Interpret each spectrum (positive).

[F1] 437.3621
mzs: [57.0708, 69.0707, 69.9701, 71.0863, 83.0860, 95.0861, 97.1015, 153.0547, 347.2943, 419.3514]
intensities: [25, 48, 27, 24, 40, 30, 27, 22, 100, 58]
ion: ["C4H9+", "C5H9+", null, "C5H11+", "C6H11+", "C7H11+", "C7H13+", "C8H9O3+", "C23H39O2+ loss of C4H10O2", "C27H47O3+ loss of H2O"]
Call: Ion formula C27H49O4+; adduct and structure open. Estimated probability 1.00. Collision energy 27.5.

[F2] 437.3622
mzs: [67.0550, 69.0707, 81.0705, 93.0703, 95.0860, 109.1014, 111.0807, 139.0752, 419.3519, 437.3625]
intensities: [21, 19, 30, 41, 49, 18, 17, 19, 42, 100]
ion: ["C5H7+", "C5H9+", "C6H9+", "C7H9+", "C7H11+", "C8H13+", "C7H11O+", "C8H11O2+", "C27H47O3+ loss of H2O", "C27H49O4+ precursor"]
Call: Ion formula C27H49O4+; adduct and structure open. Estimated probability 0.99. Collision energy 27.5.

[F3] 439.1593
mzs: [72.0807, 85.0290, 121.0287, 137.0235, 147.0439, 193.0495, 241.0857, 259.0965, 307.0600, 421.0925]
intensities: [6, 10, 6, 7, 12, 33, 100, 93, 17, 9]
ion: [null, "C4H5O2+", "C7H5O2+", "C7H5O3+", "C9H7O2+", "C10H9O4+", "C15H13O3+", "C15H15O4+", "C18H11O5+", null]
Call: C21H27O10+; most likely C21H26O10 as [M+H]+. No structure assigned. Estimated probability 0.97. Collision energy 27.5.

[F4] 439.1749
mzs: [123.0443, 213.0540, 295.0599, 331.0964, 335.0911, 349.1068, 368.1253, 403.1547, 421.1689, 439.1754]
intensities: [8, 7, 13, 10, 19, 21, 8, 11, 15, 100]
ion: ["C7H7O2+", "C13H9O3+", "C17H11O5+", null, "C20H15O5+", "C21H17O5+ loss of C4H10O2", "C21H20O6+•", "C25H23O5+ loss of 2 H2O", null, "C25H27O7+ precursor"]
Call: C25H27O7+; most likely C25H26O7 as [M+H]+. No structure assigned. Estimated probability 0.91. Collision energy 27.5.

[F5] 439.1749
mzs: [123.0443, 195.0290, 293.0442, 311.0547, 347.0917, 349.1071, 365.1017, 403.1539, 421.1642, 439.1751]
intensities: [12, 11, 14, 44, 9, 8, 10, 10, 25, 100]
ion: ["C7H7O2+", "C9H7O5+", "C17H9O5+", "C17H11O6+", null, "C21H17O5+ loss of C4H10O2", "C21H17O6+ loss of C4H10O", "C25H23O5+ loss of 2 H2O", "C25H25O6+ loss of H2O", "C25H27O7+ precursor"]
Call: Ion formula C25H27O7+; adduct and structure open. Estimated probability 0.98. Collision energy 27.5.

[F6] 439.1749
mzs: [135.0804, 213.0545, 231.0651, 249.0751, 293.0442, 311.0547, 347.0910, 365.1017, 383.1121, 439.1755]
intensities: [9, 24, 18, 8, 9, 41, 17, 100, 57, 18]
ion: ["C9H11O+", "C13H9O3+", "C13H11O4+", "C13H13O5+", "C17H9O5+", "C17H11O6+", null, "C21H17O6+ loss of C4H10O", "C21H19O7+ loss of C4H8", "C25H27O7+ precursor"]
Call: C25H27O7+; most likely C25H26O7 as [M+H]+. No structure assigned. Estimated probability 0.92. Collision energy 27.5.

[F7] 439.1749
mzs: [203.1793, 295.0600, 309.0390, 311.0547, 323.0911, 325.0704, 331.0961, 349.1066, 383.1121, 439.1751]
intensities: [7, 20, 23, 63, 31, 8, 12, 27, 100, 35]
ion: [null, "C17H11O5+", "C17H9O6+", "C17H11O6+", "C19H15O5+", "C18H13O6+", null, "C21H17O5+ loss of C4H10O2", "C21H19O7+ loss of C4H8", "C25H27O7+ precursor"]
Call: C25H27O7+; most likely C25H26O7 as [M+H]+. No structure assigned. Estimated probability 0.82. Collision energy 27.5.

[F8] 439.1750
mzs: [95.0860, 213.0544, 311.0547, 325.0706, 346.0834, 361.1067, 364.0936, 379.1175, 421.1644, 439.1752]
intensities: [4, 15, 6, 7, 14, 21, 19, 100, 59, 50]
ion: ["C7H11+", "C13H9O3+", "C17H11O6+", "C18H13O6+", null, "C22H17O5+ loss of C3H10O2", "C21H16O6+•", "C22H19O6+ loss of C3H8O", "C25H25O6+ loss of H2O", "C25H27O7+ precursor"]
Call: Ion formula C25H27O7+; adduct and structure open. Estimated probability 0.94. Collision energy 27.5.

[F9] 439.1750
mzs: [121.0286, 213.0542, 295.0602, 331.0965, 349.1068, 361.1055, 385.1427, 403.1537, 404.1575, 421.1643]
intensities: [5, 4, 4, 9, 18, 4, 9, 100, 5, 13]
ion: ["C7H5O2+", null, "C17H11O5+", null, "C21H17O5+ loss of C4H10O2", null, "C25H21O4+ loss of 3 H2O", "C25H23O5+ loss of 2 H2O", null, "C25H25O6+ loss of H2O"]
Call: Ion formula C25H27O7+; adduct and structure open. Estimated probability 0.99. Collision energy 27.5.

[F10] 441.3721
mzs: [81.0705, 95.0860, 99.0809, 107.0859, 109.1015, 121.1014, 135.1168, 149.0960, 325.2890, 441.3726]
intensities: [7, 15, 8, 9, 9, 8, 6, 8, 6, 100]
ion: ["C6H9+", "C7H11+", "C6H11O+", "C8H11+", "C8H13+", "C9H13+", "C10H15+", "C10H13O+", "C24H37+", "C30H49O2+ precursor"]
Call: Ion formula C30H49O2+; adduct and structure open. Estimated probability 1.00. Collision energy 27.5.
Structure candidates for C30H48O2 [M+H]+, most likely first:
allobetulone, CC1(C)CCC23CCC4(C)C(CCC5C6(C)CCC(=O)C(C)(C)C6CCC54C)C2C1OC3, p=0.08
Betulinaldehyde, C=C(C)C1CCC2(C=O)CCC3(C)C(CCC4C5(C)CCC(O)C(C)(C)C5CCC43C)C12, p=0.04
CC1(C)CCC23CCC4(C)C(CCC5C6(C)C(=O)CCC(C)(C)C6CCC54C)C2C1OC3, p=0.04
C=C(C=O)C1CCC2(C)CCC3(C)C(CCC4C5(C)CCC(O)C(C)(C)C5CCC43C)C12, p=0.03
none of these, p=0.81

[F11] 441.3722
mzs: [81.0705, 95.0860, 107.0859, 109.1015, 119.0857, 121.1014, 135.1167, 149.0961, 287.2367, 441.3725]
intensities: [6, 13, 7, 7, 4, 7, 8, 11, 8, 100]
ion: ["C6H9+", "C7H11+", "C8H11+", "C8H13+", "C9H11+", "C9H13+", "C10H15+", "C10H13O+", "C20H31O+", "C30H49O2+ precursor"]
Call: C30H49O2+; most likely C30H48O2 as [M+H]+. No structure assigned. Estimated probability 0.81. Collision energy 27.5.
Structure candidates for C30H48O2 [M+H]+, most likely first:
allobetulone, CC1(C)CCC23CCC4(C)C(CCC5C6(C)CCC(=O)C(C)(C)C6CCC54C)C2C1OC3, p=0.08
Canophyllal, CC1C(=O)CCC2C1(C)CCC1C2(C)CCC2(C)C3CC(C)(C)CCC3(C=O)CCC12C, p=0.06
none of these, p=0.86

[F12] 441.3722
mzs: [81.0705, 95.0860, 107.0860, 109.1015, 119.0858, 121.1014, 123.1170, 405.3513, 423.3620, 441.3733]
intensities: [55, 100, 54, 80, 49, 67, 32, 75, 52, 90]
ion: ["C6H9+", "C7H11+", "C8H11+", "C8H13+", "C9H11+", "C9H13+", "C9H15+", "C30H45+ loss of 2 H2O", "C30H47O+ loss of H2O", "C30H49O2+ precursor"]
Call: C30H49O2+; most likely C30H48O2 as [M+H]+. No structure assigned. Estimated probability 0.82. Collision energy 27.5.
Structure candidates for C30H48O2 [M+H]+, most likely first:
allobetulone, CC1(C)CCC23CCC4(C)C(CCC5C6(C)CCC(=O)C(C)(C)C6CCC54C)C2C1OC3, p=0.08
Canophyllal, CC1C(=O)CCC2C1(C)CCC1C2(C)CCC2(C)C3CC(C)(C)CCC3(C=O)CCC12C, p=0.06
none of these, p=0.86

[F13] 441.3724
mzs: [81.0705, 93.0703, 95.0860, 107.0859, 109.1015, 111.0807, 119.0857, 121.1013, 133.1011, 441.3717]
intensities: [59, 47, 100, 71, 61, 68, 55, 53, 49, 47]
ion: ["C6H9+", "C7H9+", "C7H11+", "C8H11+", "C8H13+", "C7H11O+", "C9H11+", "C9H13+", "C10H13+", "C30H49O2+ precursor"]
Call: Ion formula C30H49O2+; adduct and structure open. Estimated probability 1.00. Collision energy 27.5.

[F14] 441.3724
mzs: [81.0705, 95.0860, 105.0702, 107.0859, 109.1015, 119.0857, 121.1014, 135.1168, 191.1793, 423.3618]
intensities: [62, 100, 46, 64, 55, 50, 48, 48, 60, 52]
ion: ["C6H9+", "C7H11+", "C8H9+", "C8H11+", "C8H13+", "C9H11+", "C9H13+", "C10H15+", "C14H23+", "C30H47O+ loss of H2O"]
Call: C30H49O2+; most likely C30H48O2 as [M+H]+. No structure assigned. Estimated probability 0.78. Collision energy 27.5.
Structure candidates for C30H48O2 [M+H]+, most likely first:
Soyaspongenol C, CC1(C)C=CC2(C)CCC3(C)C(=CCC4C5(C)CCC(O)C(C)(CO)C5CCC43C)C2C1, p=0.08
betulone, C=C(C)C1CCC2(CO)CCC3(C)C(CCC4C5(C)CCC(=O)C(C)(C)C5CCC43C)C12, p=0.08
allobetulone, CC1(C)CCC23CCC4(C)C(CCC5C6(C)CCC(=O)C(C)(C)C6CCC54C)C2C1OC3, p=0.06
none of these, p=0.78

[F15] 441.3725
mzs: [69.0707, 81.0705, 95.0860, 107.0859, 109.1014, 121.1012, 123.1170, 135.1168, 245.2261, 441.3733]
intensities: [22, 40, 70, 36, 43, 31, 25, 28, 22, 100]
ion: ["C5H9+", "C6H9+", "C7H11+", "C8H11+", "C8H13+", "C9H13+", "C9H15+", "C10H15+", "C18H29+", "C30H49O2+ precursor"]
Call: Ion formula C30H49O2+; adduct and structure open. Likely class: Prenol lipids. Estimated probability 1.00. Collision energy 27.5.

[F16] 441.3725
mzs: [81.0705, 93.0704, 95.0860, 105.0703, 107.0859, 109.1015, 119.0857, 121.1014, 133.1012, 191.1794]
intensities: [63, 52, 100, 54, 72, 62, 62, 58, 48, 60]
ion: ["C6H9+", "C7H9+", "C7H11+", "C8H9+", "C8H11+", "C8H13+", "C9H11+", "C9H13+", "C10H13+", "C14H23+"]
Call: Ion formula C30H49O2+; adduct and structure open. Estimated probability 1.00. Collision energy 27.5.

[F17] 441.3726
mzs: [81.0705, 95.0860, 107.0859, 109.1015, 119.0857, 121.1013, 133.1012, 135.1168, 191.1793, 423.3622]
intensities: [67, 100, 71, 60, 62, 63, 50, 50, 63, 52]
ion: ["C6H9+", "C7H11+", "C8H11+", "C8H13+", "C9H11+", "C9H13+", "C10H13+", "C10H15+", "C14H23+", "C30H47O+ loss of H2O"]
Call: Ion formula C30H49O2+; adduct and structure open. Estimated probability 1.00. Collision energy 27.5.
Structure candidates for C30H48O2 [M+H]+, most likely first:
allobetulone, CC1(C)CCC23CCC4(C)C(CCC5C6(C)CCC(=O)C(C)(C)C6CCC54C)C2C1OC3, p=0.08
Betulinaldehyde, C=C(C)C1CCC2(C=O)CCC3(C)C(CCC4C5(C)CCC(O)C(C)(C)C5CCC43C)C12, p=0.04
CC1(C)CCC23CCC4(C)C(CCC5C6(C)C(=O)CCC(C)(C)C6CCC54C)C2C1OC3, p=0.04
C=C(C=O)C1CCC2(C)CCC3(C)C(CCC4C5(C)CCC(O)C(C)(C)C5CCC43C)C12, p=0.03
none of these, p=0.81

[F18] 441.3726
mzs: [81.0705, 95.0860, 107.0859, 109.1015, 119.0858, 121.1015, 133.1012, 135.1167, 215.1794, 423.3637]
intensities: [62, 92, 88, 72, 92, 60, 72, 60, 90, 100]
ion: ["C6H9+", "C7H11+", "C8H11+", "C8H13+", "C9H11+", "C9H13+", "C10H13+", "C10H15+", "C16H23+", "C30H47O+ loss of H2O"]
Call: Ion formula C30H49O2+; adduct and structure open. Likely class: Steroids and steroid derivatives. Estimated probability 1.00. Collision energy 27.5.

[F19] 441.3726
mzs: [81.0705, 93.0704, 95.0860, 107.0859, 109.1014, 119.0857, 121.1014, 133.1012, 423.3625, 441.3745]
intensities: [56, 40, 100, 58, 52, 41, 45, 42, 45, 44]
ion: ["C6H9+", "C7H9+", "C7H11+", "C8H11+", "C8H13+", "C9H11+", "C9H13+", "C10H13+", "C30H47O+ loss of H2O", "C30H49O2+ precursor"]
Call: Ion formula C30H49O2+; adduct and structure open. Likely class: Prenol lipids. Estimated probability 1.00. Collision energy 27.5.
Structure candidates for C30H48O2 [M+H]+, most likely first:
allobetulone, CC1(C)CCC23CCC4(C)C(CCC5C6(C)CCC(=O)C(C)(C)C6CCC54C)C2C1OC3, p=0.08
Betulinaldehyde, C=C(C)C1CCC2(C=O)CCC3(C)C(CCC4C5(C)CCC(O)C(C)(C)C5CCC43C)C12, p=0.04
CC1(C)CCC23CCC4(C)C(CCC5C6(C)C(=O)CCC(C)(C)C6CCC54C)C2C1OC3, p=0.04
C=C(C=O)C1CCC2(C)CCC3(C)C(CCC4C5(C)CCC(O)C(C)(C)C5CCC43C)C12, p=0.03
none of these, p=0.81

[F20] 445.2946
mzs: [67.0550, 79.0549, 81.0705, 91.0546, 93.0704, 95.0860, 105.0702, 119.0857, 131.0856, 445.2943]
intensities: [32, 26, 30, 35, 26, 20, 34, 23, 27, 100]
ion: ["C5H7+", "C6H7+", "C6H9+", "C7H7+", "C7H9+", "C7H11+", "C8H9+", "C9H11+", "C10H11+", "C27H41O5+ precursor"]
Call: Ion formula C27H41O5+; adduct and structure open. Estimated probability 0.99. Collision energy 27.5.

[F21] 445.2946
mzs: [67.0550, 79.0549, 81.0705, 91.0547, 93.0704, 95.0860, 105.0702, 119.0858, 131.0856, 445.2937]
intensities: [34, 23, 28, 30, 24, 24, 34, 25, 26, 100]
ion: ["C5H7+", "C6H7+", "C6H9+", "C7H7+", "C7H9+", "C7H11+", "C8H9+", "C9H11+", "C10H11+", "C27H41O5+ precursor"]
Call: Ion formula C27H41O5+; adduct and structure open. Estimated probability 0.99. Collision energy 27.5.

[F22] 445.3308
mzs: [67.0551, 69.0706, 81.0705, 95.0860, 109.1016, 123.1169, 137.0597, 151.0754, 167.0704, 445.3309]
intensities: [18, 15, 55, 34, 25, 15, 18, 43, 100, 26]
ion: ["C5H7+", "C5H9+", "C6H9+", "C7H11+", "C8H13+", "C9H15+", "C8H9O2+", "C9H11O2+", "C9H11O3+", "C28H45O4+ precursor"]
Call: Ion formula C28H45O4+; adduct and structure open. Estimated probability 0.92. Collision energy 27.5.

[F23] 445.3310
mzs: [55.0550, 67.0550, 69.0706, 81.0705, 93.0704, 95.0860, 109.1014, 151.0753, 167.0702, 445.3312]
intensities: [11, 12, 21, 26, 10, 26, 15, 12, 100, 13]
ion: ["C4H7+", "C5H7+", "C5H9+", "C6H9+", "C7H9+", "C7H11+", "C8H13+", "C9H11O2+", "C9H11O3+", "C28H45O4+ precursor"]
Call: Ion formula C28H45O4+; adduct and structure open. Estimated probability 0.92. Collision energy 27.5.

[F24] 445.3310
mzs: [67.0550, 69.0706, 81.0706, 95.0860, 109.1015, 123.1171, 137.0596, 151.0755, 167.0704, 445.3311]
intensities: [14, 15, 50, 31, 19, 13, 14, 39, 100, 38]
ion: ["C5H7+", "C5H9+", "C6H9+", "C7H11+", "C8H13+", "C9H15+", "C8H9O2+", "C9H11O2+", "C9H11O3+", "C28H45O4+ precursor"]
Call: Ion formula C28H45O4+; adduct and structure open. Estimated probability 0.92. Collision energy 27.5.

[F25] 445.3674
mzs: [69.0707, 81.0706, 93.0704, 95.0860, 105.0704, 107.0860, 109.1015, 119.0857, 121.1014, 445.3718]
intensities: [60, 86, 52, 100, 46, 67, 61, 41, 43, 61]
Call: Unknown. Collision energy 27.5.

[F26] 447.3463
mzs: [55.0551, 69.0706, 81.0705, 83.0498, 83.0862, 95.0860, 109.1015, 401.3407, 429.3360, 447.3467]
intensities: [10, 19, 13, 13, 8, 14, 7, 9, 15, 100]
ion: ["C4H7+", "C5H9+", "C6H9+", "C5H7O+", "C6H11+", "C7H11+", "C8H13+", "C27H45O2+ loss of CH2O2", "C28H45O3+ loss of H2O", "C28H47O4+ precursor"]
Call: Ion formula C28H47O4+; adduct and structure open. Estimated probability 0.98. Collision energy 27.5.

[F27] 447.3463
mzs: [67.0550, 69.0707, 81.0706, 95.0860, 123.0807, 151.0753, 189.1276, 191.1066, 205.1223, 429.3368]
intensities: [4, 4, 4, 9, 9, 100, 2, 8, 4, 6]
ion: ["C5H7+", "C5H9+", null, "C7H11+", "C8H11O+", "C9H11O2+", null, "C12H15O2+", null, "C28H45O3+ loss of H2O"]
Call: Ion formula C28H47O4+; adduct and structure open. Estimated probability 1.00. Collision energy 27.5.

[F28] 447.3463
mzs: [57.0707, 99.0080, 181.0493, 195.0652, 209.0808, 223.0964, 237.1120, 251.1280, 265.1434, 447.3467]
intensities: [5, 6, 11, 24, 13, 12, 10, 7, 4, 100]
ion: ["C4H9+", "C4H3O3+", "C9H9O4+", "C10H11O4+", "C11H13O4+", "C12H15O4+", "C13H17O4+", "C14H19O4+", "C15H21O4+", "C28H47O4+ precursor"]
Call: Ion formula C28H47O4+; adduct and structure open. Estimated probability 0.93. Collision energy 27.5.

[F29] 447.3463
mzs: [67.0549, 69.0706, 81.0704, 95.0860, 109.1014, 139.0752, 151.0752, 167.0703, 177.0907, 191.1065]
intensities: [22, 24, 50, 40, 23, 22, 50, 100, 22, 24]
ion: ["C5H7+", "C5H9+", "C6H9+", "C7H11+", "C8H13+", "C8H11O2+", "C9H11O2+", "C9H11O3+", "C11H13O2+", "C12H15O2+"]
Call: Ion formula C28H47O4+; adduct and structure open. Estimated probability 0.99. Collision energy 27.5.

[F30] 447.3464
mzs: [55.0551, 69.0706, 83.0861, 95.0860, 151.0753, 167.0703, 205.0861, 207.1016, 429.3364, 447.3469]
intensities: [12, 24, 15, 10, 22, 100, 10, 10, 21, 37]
ion: ["C4H7+", "C5H9+", "C6H11+", "C7H11+", "C9H11O2+", "C9H11O3+", "C12H13O3+", "C12H15O3+", "C28H45O3+ loss of H2O", "C28H47O4+ precursor"]
Call: Ion formula C28H47O4+; adduct and structure open. Estimated probability 0.91. Collision energy 27.5.

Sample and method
Study organism: Ormosia hosiei
Mass spectrometer: Q Exactive
Dataset: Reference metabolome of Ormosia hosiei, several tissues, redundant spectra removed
